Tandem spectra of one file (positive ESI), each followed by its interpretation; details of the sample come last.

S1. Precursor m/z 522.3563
strong (>30%): 104.107 [C5H14NO+] 184.074 [C5H15NO4P+] 522.357 [C26H53NO7P+ precursor]
medium (5-30%): 85.099 86.096 105.111 125.000 [C2H6O4P+] 504.344 [C26H51NO6P+ loss of H2O]
weak (<5%): 89.060 103.075 109.102 126.029 133.086 135.080 144.080 177.118 185.077 186.079 258.116 339.286 463.314 505.353
Result: lysophosphatidylcholine; LPC 18:1; C26H52NO7P; [M+H]+. The chain is known only by its carbons and double bonds. Retention 4.6 min.

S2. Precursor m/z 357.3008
strong (>30%): 95.085 [C7H11+] 97.104 247.243 [C18H31+] 265.255 [C18H33O+ loss of C3H8O3] 339.289 [C21H39O3+ loss of H2O]
medium (5-30%): 79.054 [C6H7+] 81.069 83.085 [C6H11+] 85.063 97.065 [C6H9O+] 99.077 109.101 [C8H13+] 111.117 [C8H15+] 113.093 121.101 [C9H13+] 135.117 [C10H15+] 141.126 149.131 165.163 248.243 266.259 340.293
Result: Level 3: C21H40O4 | [M+H]+ | MG 18:1 or isomer. The chain is known only by its carbons and double bonds. Belongs to monoacylglycerol. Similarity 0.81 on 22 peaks. Retention 4.8 min.

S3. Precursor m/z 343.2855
strong (>30%): 81.069 [C6H9+] 95.086 [C7H11+] 109.101 [C8H13+] 123.118 [C9H15+] 261.223 [C18H29O+ loss of C2H10O3] 279.233 [C18H31O2+ loss of C2H8O2]
medium (5-30%): 91.052 97.065 [C6H9O+] 107.084 121.100 133.103 135.119 147.119 149.096 [C10H13O+] 149.130 155.107 [C9H15O2+] 161.133 [C12H17+] 179.144 [C12H19O+] 201.148 [C11H21O3+] 243.211 [C18H27+] 262.226 280.234
Result: Likely formula C20H38O4 ([M+H]+, ion C20H39O4+). Class: Fatty Acyls. Retention 4.5 min.

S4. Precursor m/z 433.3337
strong (>30%): 255.213 [C19H27+] 273.223 [C19H29O+] 415.322 [C27H43O3+ loss of H2O] 433.334 [C27H45O4+ precursor]
medium (5-30%): 131.087 137.061 147.117 [C11H15+] 159.118 [C12H15+] 161.132 [C12H17+] 183.041 199.150 256.216 274.225 357.278 [C24H37O2+ loss of C3H8O2] 416.328
weak (<5%): 81.069 119.087 133.102 [C10H13+] 143.110 175.146 185.137 431.243
Result: The ion is C27H45O4+. Retention 4.7 min.

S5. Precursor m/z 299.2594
strong (>30%): 81.070 [C6H9+] 83.085 [C6H11+] 95.086 [C7H11+] 97.102 [C7H13+] 111.117 [C8H15+] 245.229 263.237 [C18H31O+ loss of 2 H2O] 281.249 [C18H33O2+ loss of H2O]
medium (5-30%): 79.054 [C6H7+] 97.066 [C6H9O+] 109.102 [C8H13+] 110.107 121.102 [C9H13+] 123.118 [C9H15+] 133.103 135.118 [C10H15+] 137.134 [C10H17+] 147.118 [C11H15+] 149.132 161.135 175.149 179.145
Result: The ion is C18H35O3+. Retention 4.5 min.

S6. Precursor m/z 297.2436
strong (>30%): 279.233 [C18H31O2+ loss of H2O]
medium (5-30%): 81.070 [C6H9+] 95.085 [C7H11+] 97.102 [C7H13+] 109.100 121.100 122.109 123.117 [C9H15+] 125.095 127.114 133.097 137.133 [C10H17+] 149.136 151.148 [C11H19+] 177.128 181.124 [C11H17O2+] 195.142 233.226 251.238 [C17H31O+ loss of CH2O2] 252.246 261.223 [C18H29O+ loss of 2 H2O] 280.241
Result: The ion is C18H33O3+. Retention 4.8 min.

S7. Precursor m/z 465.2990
strong (>30%): 183.042 [C5H12O5P+] 339.290 [C21H39O3+] 463.304
medium (5-30%): 83.086 [C6H11+] 98.985 [H4O4P+] 116.996 127.017 155.010 [C3H8O5P+] 184.047 201.053 [C5H14O6P+] 340.294 465.299 [C23H46O7P+ precursor]
weak (<5%): 81.069 89.061 95.086 121.103 137.060 [C8H9O2+] 149.095 151.073 156.076 177.089 462.324
Result: Likely formula C23H45O7P ([M+H]+, ion C23H46O7P+). Class: Glycerophospholipids. Retention 4.8 min.
Structure candidates for C23H45O7P [M+H]+, most likely first: CCCCCCCCC=CCCCCCCCC(=O)OCC(O)COP(=O)(O)OCC 0.43; CCCCCCCCC=CCCCCCCCC(=O)OCC(O)COP(=O)(OC)OC 0.12; other 0.45

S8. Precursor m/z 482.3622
strong (>30%): 104.107 [C5H14NO+] 184.074 [C5H15NO4P+] 482.362 [C24H53NO6P+ precursor]
medium (5-30%): 86.096 [C5H12N+] 125.001 [C2H6O4P+] 165.091 479.293 480.356
weak (<5%): 85.101 95.083 98.984 [H4O4P+] 105.111 121.064 133.099 149.098 166.062 177.116 185.074 186.137 209.117 247.208 291.228
Result: Tentative: LPC O-16:0 (C24H52NO6P, [M+H]+). The spectrum gives chain length, not branching or attachment site. Class: ether lysophosphatidylcholine. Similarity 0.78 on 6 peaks. Retention 4.7 min.

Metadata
Source: Homo sapiens
Acquired on: maXis
Material: feces (swab extract)
Extract: 90% ethanol
Study: AMG 500 09202016
